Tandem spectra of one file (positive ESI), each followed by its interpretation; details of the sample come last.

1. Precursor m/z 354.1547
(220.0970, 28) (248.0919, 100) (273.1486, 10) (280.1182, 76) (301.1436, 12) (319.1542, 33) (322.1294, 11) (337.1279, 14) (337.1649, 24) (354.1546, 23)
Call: Ion formula C17H24NO7+; adduct and structure open. Retention 5.6 min.
Peaks:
354.1546: C17H24NO7+ (precursor)
337.1279: C17H21O7+ (NH3 lost)
322.1294: C16H20NO6+ (CH4O lost)
280.1182: C14H18NO5+ (C3H6O2 lost)
248.0919: C13H14NO4+ (C4H10O3 lost)
220.0970: C12H14NO3+ (C5H10O4 lost)

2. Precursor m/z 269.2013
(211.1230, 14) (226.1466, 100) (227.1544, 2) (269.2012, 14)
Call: Ion C18H25N2+, likely [M+H]+ of C18H24N2; structure open. Retention 6.3 min.
Chance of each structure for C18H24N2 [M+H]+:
4-N-phenyl-1-N,4-N-di(propan-2-yl)benzene-1,4-diamine, CC(C)Nc1ccc(N(c2ccccc2)C(C)C)cc1, p=0.22
N-propan-2-yl-4-[4-(propan-2-ylamino)phenyl]aniline, CC(C)Nc1ccc(-c2ccc(NC(C)C)cc2)cc1, p=0.03
other, p=0.75
Peaks:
269.2012: C18H25N2+ (precursor)
226.1466: C15H18N2+•
211.1230: C14H15N2+ (C4H10 lost)

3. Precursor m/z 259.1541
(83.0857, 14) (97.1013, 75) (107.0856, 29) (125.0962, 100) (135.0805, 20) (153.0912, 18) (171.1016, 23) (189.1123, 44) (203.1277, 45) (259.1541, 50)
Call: Ion formula C13H23O5+; adduct and structure open. Retention 6.3 min.
Peaks:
259.1541: C13H23O5+ (precursor)
203.1277: C10H19O4+ (C3H4O lost)
189.1123: C9H17O4+ (C4H6O lost)
171.1016: C9H15O3+ (C4H8O2 lost)
153.0912: C9H13O2+ (C4H10O3 lost)
135.0805: C9H11O+ (C4H12O4 lost)
125.0962: C8H13O+ (C5H10O4 lost)
107.0856: C8H11+ (C5H12O5 lost)
97.1013: C7H13+ (C6H10O5 lost)
83.0857: C6H11+ (C7H12O5 lost)

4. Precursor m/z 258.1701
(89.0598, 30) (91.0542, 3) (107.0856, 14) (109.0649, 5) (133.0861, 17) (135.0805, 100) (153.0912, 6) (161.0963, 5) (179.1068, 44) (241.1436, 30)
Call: Ion formula C13H24NO4+; adduct and structure open. Class: Phenol ethers. Retention 6.8 min.
Peaks:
241.1436: C13H21O4+ (NH3 lost)
179.1068: C11H15O2+ (C2H9NO2 lost)
161.0963: C11H13O+ (C2H11NO3 lost)
153.0912: C9H13O2+ (C4H11NO2 lost)
135.0805: C9H11O+ (C4H13NO3 lost)
133.0861: C6H13O3+ (C7H11NO lost)
109.0649: C7H9O+ (C6H15NO3 lost)
107.0856: C8H11+ (C5H13NO4 lost)
89.0598: C4H9O2+ (C9H15NO2 lost)

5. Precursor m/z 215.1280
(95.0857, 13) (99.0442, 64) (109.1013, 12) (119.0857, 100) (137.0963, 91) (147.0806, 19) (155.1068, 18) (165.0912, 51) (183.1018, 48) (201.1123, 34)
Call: Ion formula C11H19O4+; adduct and structure open. Retention 6.8 min.
Peaks:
201.1123: C10H17O4+ (CH2 lost)
183.1018: C10H15O3+ (CH4O lost)
165.0912: C10H13O2+ (CH6O2 lost)
155.1068: C9H15O2+ (C2H4O2 lost)
147.0806: C10H11O+ (CH8O3 lost)
137.0963: C9H13O+ (C2H6O3 lost)
119.0857: C9H11+ (C2H8O4 lost)
109.1013: C8H13+ (C3H6O4 lost)
99.0442: C5H7O2+ (C6H12O2 lost)
95.0857: C7H11+ (C4H8O4 lost)

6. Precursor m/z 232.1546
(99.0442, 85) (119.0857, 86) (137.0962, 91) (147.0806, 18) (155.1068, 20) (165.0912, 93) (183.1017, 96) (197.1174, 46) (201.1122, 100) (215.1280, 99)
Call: Ion formula C11H22NO4+; adduct and structure open. Retention 6.8 min.
Peaks:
215.1280: C11H19O4+ (NH3 lost)
201.1122: C10H17O4+ (CH5N lost)
197.1174: C11H17O3+ (H2O + NH3 lost)
183.1017: C10H15O3+ (CH7NO lost)
165.0912: C10H13O2+ (CH9NO2 lost)
155.1068: C9H15O2+ (C2H7NO2 lost)
147.0806: C10H11O+ (CH11NO3 lost)
137.0962: C9H13O+ (C2H9NO3 lost)
119.0857: C9H11+ (C2H11NO4 lost)
99.0442: C5H7O2+ (C6H15NO2 lost)

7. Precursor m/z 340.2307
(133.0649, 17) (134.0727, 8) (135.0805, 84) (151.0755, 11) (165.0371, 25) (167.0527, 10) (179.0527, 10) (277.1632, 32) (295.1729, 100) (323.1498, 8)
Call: Ion formula C19H34NO2S+; adduct and structure open. Retention 6.9 min.
Peaks:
295.1729: C17H27O2S+ (C2H7N lost)
277.1632: C17H25OS+ (C2H9NO lost)
179.0527: C10H11OS+ (C9H23NO lost)
167.0527: C9H11OS+ (C10H23NO lost)
165.0371: C9H9OS+ (C10H25NO lost)
151.0755: C9H11O2+ (C10H23NS lost)
135.0805: C9H11O+
133.0649: C9H9O+

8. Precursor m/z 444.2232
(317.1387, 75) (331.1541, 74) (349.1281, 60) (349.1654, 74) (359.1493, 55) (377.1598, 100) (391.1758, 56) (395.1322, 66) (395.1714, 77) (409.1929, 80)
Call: Ion C21H34NO9+, likely [M+NH4]+ of C21H30O9; structure open. Retention 7.0 min.
Peaks:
395.1714: C20H27O8+ (CH7NO lost)
391.1758: C21H27O7+ (2 H2O + NH3 lost)
377.1598: C20H25O7+ (CH9NO2 lost)
359.1493: C20H23O6+ (CH11NO3 lost)
349.1654: C19H25O6+ (C2H9NO3 lost)
349.1281: C18H21O7+ (C3H13NO2 lost)
331.1541: C19H23O5+ (C2H11NO4 lost)
317.1387: C18H21O5+ (C3H13NO4 lost)

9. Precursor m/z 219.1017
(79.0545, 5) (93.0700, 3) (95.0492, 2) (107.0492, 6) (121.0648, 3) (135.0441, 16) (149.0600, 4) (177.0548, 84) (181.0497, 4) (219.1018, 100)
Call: Ion formula C13H15O3+; adduct and structure open. Retention 7.5 min.
Peaks:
219.1018: C13H15O3+ (precursor)
177.0548: C10H9O3+ (C3H6 lost)
149.0600: C9H9O2+ (C4H6O lost)
135.0441: C8H7O2+ (C5H8O lost)
107.0492: C7H7O+ (C6H8O2 lost)
79.0545: C6H7+ (C7H8O3 lost)

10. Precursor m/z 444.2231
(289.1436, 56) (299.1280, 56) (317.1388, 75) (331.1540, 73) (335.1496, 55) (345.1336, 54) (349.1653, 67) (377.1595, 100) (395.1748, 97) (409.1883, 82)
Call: Ion C21H34NO9+, likely [M+NH4]+ of C21H30O9; structure open. Retention 7.6 min.
Peaks:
377.1595: C20H25O7+ (CH9NO2 lost)
349.1653: C19H25O6+ (C2H9NO3 lost)
345.1336: C19H21O6+ (C2H13NO3 lost)
335.1496: C18H23O6+ (C3H11NO3 lost)
331.1540: C19H23O5+ (C2H11NO4 lost)
317.1388: C18H21O5+ (C3H13NO4 lost)
299.1280: C18H19O4+ (C3H15NO5 lost)

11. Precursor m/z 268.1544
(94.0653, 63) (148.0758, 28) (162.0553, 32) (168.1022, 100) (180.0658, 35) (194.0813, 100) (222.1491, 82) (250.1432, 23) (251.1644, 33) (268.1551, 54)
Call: Ion C14H22NO4+, likely [M+H]+ of C14H21NO4; structure open. Retention 7.7 min.
Peaks:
268.1551: C14H22NO4+ (precursor)
250.1432: C14H20NO3+ (H2O lost)
222.1491: C13H20NO2+ (CH2O2 lost)
194.0813: C10H12NO3+ (C4H10O lost)
180.0658: C9H10NO3+ (C5H12O lost)
168.1022: C9H14NO2+ (C5H8O2 lost)
148.0758: C9H10NO+ (C5H12O3 lost)
94.0653: C6H8N+ (C8H14O4 lost)

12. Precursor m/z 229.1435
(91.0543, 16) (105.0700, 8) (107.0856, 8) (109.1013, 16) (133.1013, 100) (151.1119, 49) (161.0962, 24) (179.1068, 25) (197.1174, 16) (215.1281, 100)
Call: Ion formula C12H21O4+; adduct and structure open. Retention 7.9 min.
Peaks:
215.1281: C11H19O4+ (CH2 lost)
197.1174: C11H17O3+ (CH4O lost)
179.1068: C11H15O2+ (CH6O2 lost)
161.0962: C11H13O+ (CH8O3 lost)
151.1119: C10H15O+ (C2H6O3 lost)
133.1013: C10H13+ (C2H8O4 lost)
109.1013: C8H13+ (C4H8O4 lost)
107.0856: C8H11+ (C4H10O4 lost)
105.0700: C8H9+ (C4H12O4 lost)
91.0543: C7H7+ (C5H14O4 lost)

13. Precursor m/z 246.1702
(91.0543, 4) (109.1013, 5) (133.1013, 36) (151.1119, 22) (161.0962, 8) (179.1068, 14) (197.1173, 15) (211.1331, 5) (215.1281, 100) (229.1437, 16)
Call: Ion formula C12H24NO4+; adduct and structure open. Retention 7.9 min.
Peaks:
229.1437: C12H21O4+ (NH3 lost)
215.1281: C11H19O4+ (CH5N lost)
211.1331: C12H19O3+ (H2O + NH3 lost)
197.1173: C11H17O3+ (CH7NO lost)
179.1068: C11H15O2+ (CH9NO2 lost)
161.0962: C11H13O+ (CH11NO3 lost)
151.1119: C10H15O+ (C2H9NO3 lost)
133.1013: C10H13+ (C2H11NO4 lost)
109.1013: C8H13+ (C4H11NO4 lost)
91.0543: C7H7+ (C5H17NO4 lost)

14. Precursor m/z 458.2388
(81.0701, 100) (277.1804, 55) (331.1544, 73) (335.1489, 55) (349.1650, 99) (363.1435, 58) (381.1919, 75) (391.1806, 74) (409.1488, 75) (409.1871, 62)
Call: Ion C22H36NO9+, likely [M+NH4]+ of C22H32O9; structure open. Retention 7.9 min.
Peaks:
409.1871: C21H29O8+ (CH7NO lost)
381.1919: C20H29O7+ (C2H7NO2 lost)
363.1435: C19H23O7+ (C3H13NO2 lost)
349.1650: C19H25O6+ (C3H11NO3 lost)
331.1544: C19H23O5+ (C3H13NO4 lost)
277.1804: C17H25O3+ (C5H11NO6 lost)
81.0701: C6H9+

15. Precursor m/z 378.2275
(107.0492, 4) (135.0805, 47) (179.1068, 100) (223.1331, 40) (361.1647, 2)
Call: Ion formula C21H32NO5+; adduct and structure open. Class: Benzene and substituted derivatives. Retention 8.0 min.
Peaks:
223.1331: C13H19O3+ (C8H13NO2 lost)
179.1068: C11H15O2+ (C10H17NO3 lost)
135.0805: C9H11O+

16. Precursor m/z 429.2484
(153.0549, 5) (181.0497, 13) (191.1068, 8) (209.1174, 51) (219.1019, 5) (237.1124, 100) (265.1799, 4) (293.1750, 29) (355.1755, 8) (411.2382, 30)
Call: Ion formula C22H37O8+; adduct and structure open. Retention 8.1 min.
Peaks:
411.2382: C22H35O7+ (H2O lost)
355.1755: C18H27O7+ (C4H10O lost)
293.1750: C17H25O4+ (C5H12O4 lost)
237.1124: C13H17O4+ (C9H20O4 lost)
219.1019: C13H15O3+
209.1174: C12H17O3+
191.1068: C12H15O2+
181.0497: C9H9O4+
153.0549: C8H9O3+

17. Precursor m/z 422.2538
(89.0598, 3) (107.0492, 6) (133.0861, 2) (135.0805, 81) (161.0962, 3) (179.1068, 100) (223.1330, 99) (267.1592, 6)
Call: Ion formula C23H36NO6+; adduct and structure open. Class: Benzene and substituted derivatives. Retention 8.1 min.
Peaks:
267.1592: C15H23O4+ (C8H13NO2 lost)
223.1330: C13H19O3+ (C10H17NO3 lost)
179.1068: C11H15O2+
135.0805: C9H11O+
107.0492: C7H7O+

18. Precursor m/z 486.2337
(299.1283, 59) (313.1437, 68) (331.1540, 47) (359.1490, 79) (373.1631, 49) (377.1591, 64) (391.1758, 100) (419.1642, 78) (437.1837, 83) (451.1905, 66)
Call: Ion formula C23H36NO10+; adduct and structure open. Retention 8.1 min.
Peaks:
391.1758: C21H27O7+ (C2H9NO3 lost)
377.1591: C20H25O7+ (C3H11NO3 lost)
359.1490: C20H23O6+ (C3H13NO4 lost)

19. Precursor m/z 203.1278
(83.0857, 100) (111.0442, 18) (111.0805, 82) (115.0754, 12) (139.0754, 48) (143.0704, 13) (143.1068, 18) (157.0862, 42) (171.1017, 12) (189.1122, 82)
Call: Ion C10H19O4+, likely [M+H]+ of C10H18O4; structure open. Class: Fatty Acyls. Retention 8.2 min.
Chance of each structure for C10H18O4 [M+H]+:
8-ethoxy-8-oxooctanoic acid, CCOC(=O)CCCCCCC(=O)O, p=0.18
Dimethyl suberate, COC(=O)CCCCCCC(=O)OC, p=0.13
Sebacic acid, O=C(O)CCCCCCCCC(=O)O, p=0.09
COC(=O)CCCCCCCC(=O)O, p=0.08
other, p=0.52
Peaks:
189.1122: C9H17O4+ (CH2 lost)
171.1017: C9H15O3+ (CH4O lost)
157.0862: C8H13O3+ (C2H6O lost)
143.1068: C8H15O2+ (C2H4O2 lost)
143.0704: C7H11O3+ (C3H8O lost)
139.0754: C8H11O2+ (C2H8O2 lost)
115.0754: C6H11O2+ (C4H8O2 lost)
111.0805: C7H11O+ (C3H8O3 lost)
111.0442: C6H7O2+ (C4H12O2 lost)
83.0857: C6H11+ (C4H8O4 lost)

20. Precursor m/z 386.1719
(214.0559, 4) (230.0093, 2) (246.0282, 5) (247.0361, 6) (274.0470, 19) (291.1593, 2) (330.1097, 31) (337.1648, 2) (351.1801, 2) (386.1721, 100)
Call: No annotation. Retention 8.2 min.

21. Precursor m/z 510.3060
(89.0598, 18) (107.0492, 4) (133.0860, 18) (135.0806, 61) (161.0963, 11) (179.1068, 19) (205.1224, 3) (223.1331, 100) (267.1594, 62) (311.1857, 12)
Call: Ion C27H44NO8+, likely [M+NH4]+ of C27H40O8; structure open. Class: Benzene and substituted derivatives. Retention 8.3 min.
Chance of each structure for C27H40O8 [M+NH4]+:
CC(C)(c1ccc(OCCOCCOCCO)cc1)c1ccc(OCCOCCOCCO)cc1, p=0.25
CC(C)(c1ccc(OCCOCCO)cc1)c1ccc(OCCOCCOCCOCCO)cc1 (in silico), p=0.08
CCC(c1ccc(OCCOCCOCCO)cc1)c1ccc(OCCOCCOCCO)cc1, p=0.04
other, p=0.63
Peaks:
311.1857: C17H27O5+ (C10H17NO3 lost)
267.1594: C15H23O4+
223.1331: C13H19O3+
179.1068: C11H15O2+
161.0963: C11H13O+
135.0806: C9H11O+

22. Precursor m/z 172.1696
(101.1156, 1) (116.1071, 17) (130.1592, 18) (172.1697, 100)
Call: Ion C10H22NO+, likely [M+H]+ of C10H21NO; structure open. Class: Carboxylic acids and derivatives. Retention 8.3 min.
Chance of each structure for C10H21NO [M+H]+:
N,N-Dibutylacetamide, CCCCN(CCCC)C(C)=O, p=0.34
other, p=0.66
Peaks:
172.1697: C10H22NO+ (precursor)
130.1592: C8H20N+ (C2H2O lost)
116.1071: C6H14NO+ (C4H8 lost)

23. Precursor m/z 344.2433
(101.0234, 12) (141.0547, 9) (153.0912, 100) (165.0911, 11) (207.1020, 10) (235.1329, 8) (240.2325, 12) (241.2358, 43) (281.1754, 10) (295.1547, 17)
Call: Ion formula C18H34NO5+; adduct and structure open. Retention 8.3 min.
Peaks:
281.1754: C16H25O4+ (C2H9NO lost)
240.2325: C15H30NO+ (C3H4O4 lost)
165.0911: C10H13O2+ (C8H21NO3 lost)
153.0912: C9H13O2+ (C9H21NO3 lost)
141.0547: C7H9O3+
101.0234: C4H5O3+

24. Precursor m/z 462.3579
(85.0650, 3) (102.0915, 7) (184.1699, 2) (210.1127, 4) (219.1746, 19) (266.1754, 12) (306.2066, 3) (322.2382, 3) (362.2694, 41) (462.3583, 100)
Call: Ion formula C28H48NO4+; adduct and structure open. Retention 8.4 min.
Peaks:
462.3583: C28H48NO4+ (precursor)
362.2694: C22H36NO3+ (C6H12O lost)
322.2382: C19H32NO3+ (C9H16O lost)
306.2066: C18H28NO3+ (C10H20O lost)
266.1754: C15H24NO3+ (C13H24O lost)
219.1746: C15H23O+
210.1127: C11H16NO3+
184.1699: C11H22NO+
102.0915: C5H12NO+
85.0650: C5H9O+

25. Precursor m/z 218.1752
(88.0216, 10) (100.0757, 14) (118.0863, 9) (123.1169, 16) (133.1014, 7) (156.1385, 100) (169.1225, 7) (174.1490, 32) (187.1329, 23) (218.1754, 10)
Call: Ion formula C11H24NO3+; adduct and structure open. Retention 8.4 min.
Peaks:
218.1754: C11H24NO3+ (precursor)
187.1329: C10H19O3+ (CH5N lost)
174.1490: C9H20NO2+ (C2H4O lost)
169.1225: C10H17O2+ (CH7NO lost)
156.1385: C9H18NO+ (C2H6O2 lost)
133.1014: C10H13+ (CH11NO3 lost)
123.1169: C9H15+ (C2H9NO3 lost)
118.0863: C5H12NO2+ (C6H12O lost)
100.0757: C5H10NO+ (C6H14O2 lost)

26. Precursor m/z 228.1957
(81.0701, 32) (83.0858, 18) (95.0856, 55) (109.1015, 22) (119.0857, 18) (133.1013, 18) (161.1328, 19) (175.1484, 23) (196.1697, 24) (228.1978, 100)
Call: No confident match or formula. Retention 8.4 min.

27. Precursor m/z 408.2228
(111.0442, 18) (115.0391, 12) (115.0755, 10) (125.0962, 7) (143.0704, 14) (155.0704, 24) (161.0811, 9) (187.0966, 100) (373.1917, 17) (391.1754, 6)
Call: Ion C18H34NO9+, likely [M+NH4]+ of C18H30O9; structure open. Class: Carboxylic acids and derivatives. Retention 8.4 min.
Peaks:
187.0966: C9H15O4+
161.0811: C7H13O4+
155.0704: C8H11O3+
143.0704: C7H11O3+
125.0962: C8H13O+
115.0755: C6H11O2+
115.0391: C5H7O3+
111.0442: C6H7O2+

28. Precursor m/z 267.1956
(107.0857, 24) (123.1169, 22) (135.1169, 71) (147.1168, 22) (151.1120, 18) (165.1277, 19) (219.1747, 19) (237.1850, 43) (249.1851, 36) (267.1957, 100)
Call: Ion formula C16H27O3+; adduct and structure open. Retention 8.5 min.
Peaks:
267.1957: C16H27O3+ (precursor)
249.1851: C16H25O2+ (H2O lost)
237.1850: C15H25O2+ (CH2O lost)
219.1747: C15H23O+ (CH4O2 lost)
165.1277: C11H17O+ (C5H10O2 lost)
151.1120: C10H15O+ (C6H12O2 lost)
147.1168: C11H15+ (C5H12O3 lost)
135.1169: C10H15+ (C6H12O3 lost)
123.1169: C9H15+ (C7H12O3 lost)
107.0857: C8H11+ (C8H16O3 lost)

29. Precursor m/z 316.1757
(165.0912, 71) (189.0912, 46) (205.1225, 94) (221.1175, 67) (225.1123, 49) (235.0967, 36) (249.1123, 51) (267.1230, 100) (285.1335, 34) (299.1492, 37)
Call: Ion C15H26NO6+, likely [M+NH4]+ of C15H22O6; structure open. Retention 8.5 min.
Peaks:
299.1492: C15H23O6+ (NH3 lost)
285.1335: C14H21O6+ (CH5N lost)
267.1230: C14H19O5+ (CH7NO lost)
249.1123: C14H17O4+ (CH9NO2 lost)
235.0967: C13H15O4+ (C2H11NO2 lost)
225.1123: C12H17O4+ (C3H9NO2 lost)
221.1175: C13H17O3+ (C2H9NO3 lost)
205.1225: C13H17O2+ (C2H9NO4 lost)
189.0912: C12H13O2+ (C3H13NO4 lost)
165.0912: C10H13O2+ (C5H13NO4 lost)

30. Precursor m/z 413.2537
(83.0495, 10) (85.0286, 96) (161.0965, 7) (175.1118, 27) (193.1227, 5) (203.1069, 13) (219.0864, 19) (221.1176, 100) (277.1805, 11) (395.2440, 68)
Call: Best ion formula, uncertain: C22H37O7+. Retention 8.6 min.
Peaks:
395.2440: C22H35O6+ (H2O lost)
277.1805: C17H25O3+ (C5H12O4 lost)
221.1176: C13H17O3+ (C9H20O4 lost)
219.0864: C9H15O6+ (C13H22O lost)
203.1069: C13H15O2+
193.1227: C12H17O2+
175.1118: C12H15O+
161.0965: C11H13O+
85.0286: C4H5O2+
83.0495: C5H7O+

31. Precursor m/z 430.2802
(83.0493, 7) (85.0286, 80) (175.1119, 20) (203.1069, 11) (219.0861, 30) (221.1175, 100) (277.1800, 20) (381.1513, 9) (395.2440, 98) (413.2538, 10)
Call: Ion formula C22H40NO7+; adduct and structure open. Retention 8.6 min.
Peaks:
413.2538: C22H37O7+ (NH3 lost)
395.2440: C22H35O6+ (H2O + NH3 lost)
221.1175: C13H17O3+
219.0861: C9H15O6+
203.1069: C13H15O2+
175.1119: C12H15O+
85.0286: C4H5O2+
83.0493: C5H7O+

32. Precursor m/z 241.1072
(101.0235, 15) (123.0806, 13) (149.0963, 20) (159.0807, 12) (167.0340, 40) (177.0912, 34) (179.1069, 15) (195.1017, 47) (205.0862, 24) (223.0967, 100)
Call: Ion C12H17O5+, likely [M+H]+ of C12H16O5; structure open. Retention 8.6 min.
Peaks:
223.0967: C12H15O4+ (H2O lost)
205.0862: C12H13O3+ (2 H2O lost)
195.1017: C11H15O3+ (CH2O2 lost)
179.1069: C11H15O2+ (CH2O3 lost)
177.0912: C11H13O2+ (CH2O2 + H2O lost)
167.0340: C8H7O4+ (C4H10O lost)
159.0807: C11H11O+ (CH6O4 lost)
149.0963: C10H13O+ (C2H4O4 lost)
123.0806: C8H11O+ (C4H6O4 lost)
101.0235: C4H5O3+ (C8H12O2 lost)

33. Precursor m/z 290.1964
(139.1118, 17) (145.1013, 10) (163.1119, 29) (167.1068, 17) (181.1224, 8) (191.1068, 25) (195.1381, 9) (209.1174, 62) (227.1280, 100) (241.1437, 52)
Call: Ion formula C14H28NO5+; adduct and structure open. Retention 8.7 min.
Peaks:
241.1437: C13H21O4+ (CH7NO lost)
227.1280: C12H19O4+ (C2H9NO lost)
209.1174: C12H17O3+ (C2H11NO2 lost)
195.1381: C12H19O2+ (C2H9NO3 lost)
191.1068: C12H15O2+ (C2H13NO3 lost)
181.1224: C11H17O2+ (C3H11NO3 lost)
163.1119: C11H15O+ (C3H13NO4 lost)
145.1013: C11H13+ (C3H15NO5 lost)
139.1118: C9H15O+ (C5H13NO4 lost)

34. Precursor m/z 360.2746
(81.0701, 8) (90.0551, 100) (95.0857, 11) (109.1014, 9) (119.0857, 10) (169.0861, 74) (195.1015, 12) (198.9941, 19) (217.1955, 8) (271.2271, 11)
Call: Ion C19H38NO5+, likely [M+H]+ of C19H37NO5; structure open. Retention 8.7 min.
Peaks:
271.2271: C16H31O3+ (C3H7NO2 lost)
217.1955: C16H25+ (C3H13NO5 lost)
195.1015: C11H15O3+ (C8H23NO2 lost)
169.0861: C9H13O3+ (C10H25NO2 lost)
119.0857: C9H11+
109.1014: C8H13+
95.0857: C7H11+
90.0551: C3H8NO2+
81.0701: C6H9+

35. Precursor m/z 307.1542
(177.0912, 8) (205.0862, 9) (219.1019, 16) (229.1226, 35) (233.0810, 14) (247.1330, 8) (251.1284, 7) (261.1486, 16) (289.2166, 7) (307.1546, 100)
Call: Ion formula C17H23O5+; adduct and structure open. Retention 8.8 min.
Peaks:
307.1546: C17H23O5+ (precursor)
261.1486: C16H21O3+ (CH2O2 lost)
251.1284: C14H19O4+ (C3H4O lost)
247.1330: C15H19O3+ (C2H4O2 lost)
233.0810: C13H13O4+ (C4H10O lost)
229.1226: C15H17O2+ (C2H6O3 lost)
219.1019: C13H15O3+ (C4H8O2 lost)
205.0862: C12H13O3+ (C5H10O2 lost)
177.0912: C11H13O2+ (C6H10O3 lost)

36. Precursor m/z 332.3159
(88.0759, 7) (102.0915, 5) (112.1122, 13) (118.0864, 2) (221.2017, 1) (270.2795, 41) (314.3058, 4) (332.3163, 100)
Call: Ion C19H42NO3+, likely [M+H]+ of C19H41NO3; structure open. Retention 8.8 min.
Chance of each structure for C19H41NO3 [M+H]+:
CCCCCCCCCCCCCN(CCO)CCOCCO (in silico), p=0.16
other, p=0.84
Peaks:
332.3163: C19H42NO3+ (precursor)
314.3058: C19H40NO2+ (H2O lost)
270.2795: C17H36NO+ (C2H6O2 lost)
118.0864: C5H12NO2+
112.1122: C7H14N+
102.0915: C5H12NO+
88.0759: C4H10NO+

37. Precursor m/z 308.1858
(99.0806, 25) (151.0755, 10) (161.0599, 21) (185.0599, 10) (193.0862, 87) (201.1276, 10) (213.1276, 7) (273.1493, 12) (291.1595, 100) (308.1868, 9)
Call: Ion C17H26NO4+, likely [M+NH4]+ of C17H22O4; structure open. Retention 8.9 min.
Peaks:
308.1868: C17H26NO4+ (precursor)
291.1595: C17H23O4+ (NH3 lost)
273.1493: C17H21O3+ (H2O + NH3 lost)
213.1276: C15H17O+ (C2H9NO3 lost)
201.1276: C14H17O+ (C3H9NO3 lost)
193.0862: C11H13O3+ (C6H13NO lost)
161.0599: C10H9O2+ (C7H17NO2 lost)
151.0755: C9H11O2+ (C8H15NO2 lost)
99.0806: C6H11O+

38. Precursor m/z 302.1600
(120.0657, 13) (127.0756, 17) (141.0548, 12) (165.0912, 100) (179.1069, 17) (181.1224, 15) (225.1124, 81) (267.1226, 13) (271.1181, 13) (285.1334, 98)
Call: Ion C14H24NO6+, likely [M+NH4]+ of C14H20O6; structure open. Retention 8.9 min.
Peaks:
285.1334: C14H21O6+ (NH3 lost)
271.1181: C13H19O6+ (CH5N lost)
267.1226: C14H19O5+ (H2O + NH3 lost)
225.1124: C12H17O4+ (C2H7NO2 lost)
181.1224: C11H17O2+ (C3H7NO4 lost)
179.1069: C11H15O2+ (C3H9NO4 lost)
165.0912: C10H13O2+ (C4H11NO4 lost)
141.0548: C7H9O3+ (C7H15NO3 lost)
127.0756: C7H11O2+ (C7H13NO4 lost)

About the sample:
Source given for the study: Ocean Environmental Samples
Instrument: Q Exactive
Study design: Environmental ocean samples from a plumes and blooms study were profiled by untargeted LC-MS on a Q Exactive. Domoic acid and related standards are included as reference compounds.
Method: Q Exactive LC-MS
Dataset: 220420 PlumesBlooms EnvMetabOrbi
MassIVE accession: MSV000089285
